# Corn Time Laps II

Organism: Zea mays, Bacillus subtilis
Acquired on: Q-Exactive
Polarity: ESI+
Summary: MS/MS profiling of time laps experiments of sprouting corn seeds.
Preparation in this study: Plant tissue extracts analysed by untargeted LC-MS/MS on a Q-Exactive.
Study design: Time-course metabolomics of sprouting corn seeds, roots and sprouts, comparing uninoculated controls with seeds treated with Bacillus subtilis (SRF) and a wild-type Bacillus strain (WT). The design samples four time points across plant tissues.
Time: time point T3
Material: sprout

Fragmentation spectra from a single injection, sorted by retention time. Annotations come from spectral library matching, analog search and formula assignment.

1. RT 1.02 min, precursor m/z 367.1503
229.0972   1000 C13H13N2O2+, 188.0706   772 C11H10NO2+, 332.1125   577 C17H18NO6+, 349.1396   545,
146.0600   426 C9H8NO+, 144.0808   344 C10H10N+, 156.0809   334 C11H10N+, 276.1230   282 C15H18NO4+,
258.1123   241 C15H16NO3+, 202.0865   205 C12H12NO2+, 331.1293   203, 130.0652   195 C9H8N+,
183.0914   138 C12H11N2+, 168.0811   136 C12H10N+, 132.0809   134 C9H10N+, 218.0660   115 C8H12NO6+,
230.0814   112 C13H12NO3+, 271.1069   103
What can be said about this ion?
[M+H]+ of C17H22N2O7. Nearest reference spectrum 1-beta-D-Glucopyranosyl-L-tryptophan, NC(Cc1cn(C2OC(CO)C(O)C(O)C2O)c2ccccc12)C(=O)O; the fit is partial, so an isomer is as likely. Compound class: Nucleoside and nucleotide analogues.

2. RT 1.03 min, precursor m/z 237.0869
237.0870   1000 precursor, 166.0501   248 C8H8NO3+, 139.0503   201 C6H7N2O2+, 138.0547   56 C7H8NO2+,
209.0921   55 C10H13N2O3+, 84.9597   43, 165.0197   34, 120.0808   32 C8H10N+,
193.0966   27 C10H13N2O2+, 219.0761   26 C11H11N2O3+, 110.0601   23 C6H8NO+, 177.0658   13 C9H9N2O2+,
176.0914   12, 136.0394   11 C7H6NO2+, 143.0534   10, 112.0396   9,
192.1002   9, 180.0652   8
Annotation?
Composition C11H13N2O4+; not identified further. Estimated probability 0.99.

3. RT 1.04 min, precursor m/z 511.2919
493.2809   1000 C28H37N4O4+, 511.2926   533 precursor, 265.0857   288 C17H13O3+, 155.1181   224 C8H15N2O+,
98.0965   153 C6H12N+, 100.0757   127 C5H10NO+, 251.0698   113 C16H11O3+, 84.0808   93 C5H10N+,
476.2534   50 C28H34N3O4+, 169.1338   44 C9H17N2O+, 112.1123   43 C7H14N+, 229.2028   42 C11H25N4O+,
493.2100   34, 119.0489   33, 238.1540   28, 91.0537   27,
322.1436   26, 350.0395   24
Annotation?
Ion C28H39N4O5+, likely [M+H]+ of C28H38N4O5; structure open. Estimated probability 0.96.

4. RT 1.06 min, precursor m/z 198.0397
180.0291   1000 C8H6NO4+, 152.0343   584 C7H6NO3+, 96.0444   292 C5H6NO+, 81.0336   119 C5H5O+,
124.0393   91 C6H6NO2+, 108.0443   73 C6H6NO+, 109.0285   60 C6H5O2+, 135.0314   28,
127.0389   24
Which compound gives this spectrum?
Composition C8H8NO5+; not identified further. Estimated probability 1.00.

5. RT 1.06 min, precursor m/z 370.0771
138.0550   1000 C7H8NO2+, 166.0500   797 C8H8NO3+, 110.0600   246 C6H8NO+, 178.0498   71 C9H8NO3+,
95.0127   53 C5H3O2+, 141.0183   30
Which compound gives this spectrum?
Composition C15H16NO10+; not identified further. Estimated probability 0.97.
